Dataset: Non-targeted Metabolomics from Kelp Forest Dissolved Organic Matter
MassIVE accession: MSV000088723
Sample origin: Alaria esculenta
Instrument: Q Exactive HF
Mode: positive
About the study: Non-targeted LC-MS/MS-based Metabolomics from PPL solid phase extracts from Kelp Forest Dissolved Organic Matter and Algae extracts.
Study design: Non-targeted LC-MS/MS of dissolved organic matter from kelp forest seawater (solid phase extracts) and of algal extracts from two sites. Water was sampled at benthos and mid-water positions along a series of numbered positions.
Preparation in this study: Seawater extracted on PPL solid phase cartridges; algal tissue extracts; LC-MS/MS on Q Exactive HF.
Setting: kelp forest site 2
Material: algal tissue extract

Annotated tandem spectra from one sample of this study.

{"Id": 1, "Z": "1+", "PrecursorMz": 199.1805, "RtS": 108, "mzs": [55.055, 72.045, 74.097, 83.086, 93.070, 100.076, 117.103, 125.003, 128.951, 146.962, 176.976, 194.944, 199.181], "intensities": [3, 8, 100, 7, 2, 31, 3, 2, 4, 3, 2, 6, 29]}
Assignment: Ion C11H23N2O+, likely [M+H]+ of C11H22N2O; structure open. Likely class: Organic carbonic acids and derivatives. (p = 0.95).
Peak formulas, by exact mass: 72.045 = C3H6NO+; 74.097 = C4H12N+; 83.086 = C6H11+; 100.076 = C5H10NO+; 199.181 = C11H23N2O+ (precursor)
Chance of each structure for C11H22N2O [M+H]+: 3-cyclohexyl-1,1-diethylurea, CCN(CC)C(=O)NC1CCCCC1: 0.20; other: 0.80

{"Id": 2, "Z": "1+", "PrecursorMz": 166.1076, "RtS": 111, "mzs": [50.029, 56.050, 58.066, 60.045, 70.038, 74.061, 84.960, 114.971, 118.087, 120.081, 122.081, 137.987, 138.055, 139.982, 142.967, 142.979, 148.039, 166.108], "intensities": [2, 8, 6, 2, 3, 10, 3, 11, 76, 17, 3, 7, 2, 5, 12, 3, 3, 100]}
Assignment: Ion formula C6H16NO4+; adduct and structure open. (p = 1.00).
Peak formulas, by exact mass: 56.050 = C3H6N+; 58.066 = C3H8N+; 74.061 = C3H8NO+; 118.087 = C5H12NO2+; 122.081 = C4H12NO3+; 166.108 = C6H16NO4+ (precursor)
Chance of each structure for C6H15NO4 [M+H]+: 2-hydroxy-N,N-bis(2-hydroxyethyl)ethanamine oxide, [O-][N+](CCO)(CCO)CCO: 0.45; other: 0.55

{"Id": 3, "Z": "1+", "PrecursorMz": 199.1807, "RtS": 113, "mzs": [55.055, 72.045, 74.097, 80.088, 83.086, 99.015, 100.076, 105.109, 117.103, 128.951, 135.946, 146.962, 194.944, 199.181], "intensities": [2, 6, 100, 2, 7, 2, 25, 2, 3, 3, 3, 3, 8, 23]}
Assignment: Ion C11H23N2O+, likely [M+H]+ of C11H22N2O; structure open. Likely class: Organic carbonic acids and derivatives. (p = 0.95).
Peak formulas, by exact mass: 72.045 = C3H6NO+; 74.097 = C4H12N+; 83.086 = C6H11+; 100.076 = C5H10NO+; 199.181 = C11H23N2O+ (precursor)
Chance of each structure for C11H22N2O [M+H]+: 3-cyclohexyl-1,1-diethylurea, CCN(CC)C(=O)NC1CCCCC1: 0.20; other: 0.80

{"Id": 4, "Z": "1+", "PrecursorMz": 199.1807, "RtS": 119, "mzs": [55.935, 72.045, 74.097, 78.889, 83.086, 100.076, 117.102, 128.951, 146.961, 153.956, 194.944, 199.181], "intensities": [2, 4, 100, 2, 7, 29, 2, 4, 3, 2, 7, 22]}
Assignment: Ion C11H23N2O+, likely [M+H]+ of C11H22N2O; structure open. Likely class: Organic carbonic acids and derivatives. (p = 0.97).
Peak formulas, by exact mass: 72.045 = C3H6NO+; 74.097 = C4H12N+; 83.086 = C6H11+; 100.076 = C5H10NO+; 199.181 = C11H23N2O+ (precursor)
Chance of each structure for C11H22N2O [M+H]+: 3-cyclohexyl-1,1-diethylurea, CCN(CC)C(=O)NC1CCCCC1: 0.45; other: 0.55

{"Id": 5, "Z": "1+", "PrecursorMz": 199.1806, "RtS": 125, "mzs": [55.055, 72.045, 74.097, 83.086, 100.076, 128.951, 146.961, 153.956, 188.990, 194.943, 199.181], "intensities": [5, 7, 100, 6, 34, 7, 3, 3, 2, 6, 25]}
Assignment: Ion C11H23N2O+, likely [M+H]+ of C11H22N2O; structure open. Likely class: Organic carbonic acids and derivatives. (p = 0.95).
Peak formulas, by exact mass: 55.055 = C4H7+; 72.045 = C3H6NO+; 74.097 = C4H12N+; 83.086 = C6H11+; 100.076 = C5H10NO+; 199.181 = C11H23N2O+ (precursor)
Chance of each structure for C11H22N2O [M+H]+: 3-cyclohexyl-1,1-diethylurea, CCN(CC)C(=O)NC1CCCCC1: 0.20; other: 0.80

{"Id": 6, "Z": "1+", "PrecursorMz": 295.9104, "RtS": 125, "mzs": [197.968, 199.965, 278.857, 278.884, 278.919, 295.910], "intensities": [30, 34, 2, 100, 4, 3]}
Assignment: No annotation.

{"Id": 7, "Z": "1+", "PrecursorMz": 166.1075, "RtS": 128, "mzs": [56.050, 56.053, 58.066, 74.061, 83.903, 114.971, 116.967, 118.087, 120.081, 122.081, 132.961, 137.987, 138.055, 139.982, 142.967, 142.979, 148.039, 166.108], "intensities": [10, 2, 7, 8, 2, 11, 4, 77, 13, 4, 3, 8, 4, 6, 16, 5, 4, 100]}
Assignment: Ion formula C6H16NO4+; adduct and structure open. (p = 1.00).
Peak formulas, by exact mass: 56.050 = C3H6N+; 58.066 = C3H8N+; 74.061 = C3H8NO+; 118.087 = C5H12NO2+; 122.081 = C4H12NO3+; 166.108 = C6H16NO4+ (precursor)
Chance of each structure for C6H15NO4 [M+H]+: 2-hydroxy-N,N-bis(2-hydroxyethyl)ethanamine oxide, [O-][N+](CCO)(CCO)CCO: 0.45; other: 0.55

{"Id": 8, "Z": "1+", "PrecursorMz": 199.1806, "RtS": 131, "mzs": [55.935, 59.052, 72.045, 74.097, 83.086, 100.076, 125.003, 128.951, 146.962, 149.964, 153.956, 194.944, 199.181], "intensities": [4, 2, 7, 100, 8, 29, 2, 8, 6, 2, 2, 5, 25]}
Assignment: Ion C11H23N2O+, likely [M+H]+ of C11H22N2O; structure open. Likely class: Organic carbonic acids and derivatives. (p = 0.97).
Peak formulas, by exact mass: 72.045 = C3H6NO+; 74.097 = C4H12N+; 83.086 = C6H11+; 100.076 = C5H10NO+; 199.181 = C11H23N2O+ (precursor)
Chance of each structure for C11H22N2O [M+H]+: 3-cyclohexyl-1,1-diethylurea, CCN(CC)C(=O)NC1CCCCC1: 0.45; other: 0.55

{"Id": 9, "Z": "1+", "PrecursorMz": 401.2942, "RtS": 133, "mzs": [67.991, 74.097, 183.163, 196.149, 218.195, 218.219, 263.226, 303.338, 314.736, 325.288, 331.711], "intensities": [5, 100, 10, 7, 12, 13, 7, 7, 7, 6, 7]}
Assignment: Not annotated.

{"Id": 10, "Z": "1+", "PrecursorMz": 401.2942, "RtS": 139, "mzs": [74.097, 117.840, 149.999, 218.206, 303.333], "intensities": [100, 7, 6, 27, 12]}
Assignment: Unassigned.

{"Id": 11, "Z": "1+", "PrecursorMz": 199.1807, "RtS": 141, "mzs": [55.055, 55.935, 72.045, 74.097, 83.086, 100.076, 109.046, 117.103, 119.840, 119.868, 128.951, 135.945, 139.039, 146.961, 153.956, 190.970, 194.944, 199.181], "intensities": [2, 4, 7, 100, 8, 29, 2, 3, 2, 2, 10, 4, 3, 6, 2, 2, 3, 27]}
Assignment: Ion C11H23N2O+, likely [M+H]+ of C11H22N2O; structure open. Likely class: Organic carbonic acids and derivatives. (p = 0.96).
Peak formulas, by exact mass: 72.045 = C3H6NO+; 74.097 = C4H12N+; 83.086 = C6H11+; 100.076 = C5H10NO+; 199.181 = C11H23N2O+ (precursor)
Chance of each structure for C11H22N2O [M+H]+: 3-cyclohexyl-1,1-diethylurea, CCN(CC)C(=O)NC1CCCCC1: 0.45; other: 0.55

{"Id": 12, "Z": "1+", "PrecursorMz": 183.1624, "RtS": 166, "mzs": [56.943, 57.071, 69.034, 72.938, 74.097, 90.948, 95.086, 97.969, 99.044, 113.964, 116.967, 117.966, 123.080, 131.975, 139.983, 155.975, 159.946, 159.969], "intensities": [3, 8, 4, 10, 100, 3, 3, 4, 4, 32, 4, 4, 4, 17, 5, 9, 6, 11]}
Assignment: Unassigned.

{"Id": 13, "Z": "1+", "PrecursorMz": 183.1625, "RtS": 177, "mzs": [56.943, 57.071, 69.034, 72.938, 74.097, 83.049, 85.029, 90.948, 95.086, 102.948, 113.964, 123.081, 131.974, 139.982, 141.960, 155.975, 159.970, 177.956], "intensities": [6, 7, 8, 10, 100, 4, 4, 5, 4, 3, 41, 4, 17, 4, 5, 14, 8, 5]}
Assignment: No confident match or formula.

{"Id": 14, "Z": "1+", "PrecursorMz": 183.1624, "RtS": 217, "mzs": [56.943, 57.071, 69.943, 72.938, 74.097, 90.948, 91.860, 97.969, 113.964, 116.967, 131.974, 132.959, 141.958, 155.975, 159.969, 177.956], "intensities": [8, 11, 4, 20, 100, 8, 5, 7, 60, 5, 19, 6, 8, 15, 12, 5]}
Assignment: Unassigned.

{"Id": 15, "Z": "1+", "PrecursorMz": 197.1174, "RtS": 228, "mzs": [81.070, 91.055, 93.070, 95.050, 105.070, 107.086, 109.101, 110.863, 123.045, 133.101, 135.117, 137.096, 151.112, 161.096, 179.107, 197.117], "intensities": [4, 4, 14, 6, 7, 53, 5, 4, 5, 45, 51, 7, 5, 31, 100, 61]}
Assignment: C11H16O3, seen as [M+H]+. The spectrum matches Loliolide, CC1(C)CC(O)CC2(C)OC(=O)C=C12 (MSI level 2). Compound class: Organoheterocyclic compounds > Benzofurans.
Peak formulas, by exact mass: 81.070 = C6H9+; 91.055 = C7H7+; 93.070 = C7H9+; 95.050 = C6H7O+; 105.070 = C8H9+; 107.086 = C8H11+; 109.101 = C8H13+; 123.045 = C7H7O2+; 133.101 = C10H13+; 135.117 = C10H15+; 137.096 = C9H13O+; 151.112 = C10H15O+; 161.096 = C11H13O+; 179.107 = C11H15O2+; 197.117 = C11H17O3+ (precursor)

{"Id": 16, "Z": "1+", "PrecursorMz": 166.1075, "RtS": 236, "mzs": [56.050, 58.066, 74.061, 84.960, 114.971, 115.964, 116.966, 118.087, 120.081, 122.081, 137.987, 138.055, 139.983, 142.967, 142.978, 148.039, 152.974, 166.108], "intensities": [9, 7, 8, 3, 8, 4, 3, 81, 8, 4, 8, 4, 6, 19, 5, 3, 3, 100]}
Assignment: Ion formula C6H16NO4+; adduct and structure open. (p = 1.00).
Peak formulas, by exact mass: 56.050 = C3H6N+; 58.066 = C3H8N+; 74.061 = C3H8NO+; 118.087 = C5H12NO2+; 122.081 = C4H12NO3+; 166.108 = C6H16NO4+ (precursor)
Chance of each structure for C6H15NO4 [M+H]+: 2-hydroxy-N,N-bis(2-hydroxyethyl)ethanamine oxide, [O-][N+](CCO)(CCO)CCO: 0.45; other: 0.55

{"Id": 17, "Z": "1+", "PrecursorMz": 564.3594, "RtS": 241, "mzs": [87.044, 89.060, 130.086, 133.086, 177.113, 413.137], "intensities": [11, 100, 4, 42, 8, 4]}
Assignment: [M+NH4]+ of C24H50O13: dodecaethylene glycol, OCCOCCOCCOCCOCCOCCOCCOCCOCCOCCOCCOCCO. Likely class: Organooxygen compounds. (p = 0.96).
Peak formulas, by exact mass: 87.044 = C4H7O2+; 89.060 = C4H9O2+; 133.086 = C6H13O3+; 177.113 = C8H17O4+
Chance of each structure for C24H50O13 [M+NH4]+: dodecaethylene glycol, OCCOCCOCCOCCOCCOCCOCCOCCOCCOCCOCCOCCO: 0.96; other: 0.04

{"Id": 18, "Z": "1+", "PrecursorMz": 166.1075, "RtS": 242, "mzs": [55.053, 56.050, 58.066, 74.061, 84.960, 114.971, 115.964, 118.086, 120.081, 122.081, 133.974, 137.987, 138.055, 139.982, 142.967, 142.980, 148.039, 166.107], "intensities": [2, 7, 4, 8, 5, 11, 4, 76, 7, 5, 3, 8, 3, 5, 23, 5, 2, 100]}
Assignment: Ion formula C6H16NO4+; adduct and structure open. (p = 1.00).
Peak formulas, by exact mass: 56.050 = C3H6N+; 58.066 = C3H8N+; 74.061 = C3H8NO+; 118.086 = C5H12NO2+; 122.081 = C4H12NO3+; 166.107 = C6H16NO4+ (precursor)
Chance of each structure for C6H15NO4 [M+H]+: 2-hydroxy-N,N-bis(2-hydroxyethyl)ethanamine oxide, [O-][N+](CCO)(CCO)CCO: 0.45; other: 0.55

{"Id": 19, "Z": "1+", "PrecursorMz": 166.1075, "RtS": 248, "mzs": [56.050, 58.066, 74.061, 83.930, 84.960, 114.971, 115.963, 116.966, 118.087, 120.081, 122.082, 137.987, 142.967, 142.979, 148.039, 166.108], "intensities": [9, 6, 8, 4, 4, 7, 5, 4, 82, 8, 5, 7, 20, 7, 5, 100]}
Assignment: Ion formula C6H16NO4+; adduct and structure open. (p = 1.00).
Peak formulas, by exact mass: 56.050 = C3H6N+; 58.066 = C3H8N+; 74.061 = C3H8NO+; 118.087 = C5H12NO2+; 122.082 = C4H12NO3+; 166.108 = C6H16NO4+ (precursor)
Chance of each structure for C6H15NO4 [M+H]+: 2-hydroxy-N,N-bis(2-hydroxyethyl)ethanamine oxide, [O-][N+](CCO)(CCO)CCO: 0.45; other: 0.55

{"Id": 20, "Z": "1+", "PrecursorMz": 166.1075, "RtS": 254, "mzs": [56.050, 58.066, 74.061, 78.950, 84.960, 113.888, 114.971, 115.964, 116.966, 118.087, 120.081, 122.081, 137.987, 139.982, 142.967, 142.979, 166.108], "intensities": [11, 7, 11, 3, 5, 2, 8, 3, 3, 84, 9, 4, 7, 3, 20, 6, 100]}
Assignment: Ion formula C6H16NO4+; adduct and structure open. (p = 1.00).
Peak formulas, by exact mass: 56.050 = C3H6N+; 58.066 = C3H8N+; 74.061 = C3H8NO+; 118.087 = C5H12NO2+; 122.081 = C4H12NO3+; 166.108 = C6H16NO4+ (precursor)
Chance of each structure for C6H15NO4 [M+H]+: 2-hydroxy-N,N-bis(2-hydroxyethyl)ethanamine oxide, [O-][N+](CCO)(CCO)CCO: 0.45; other: 0.55
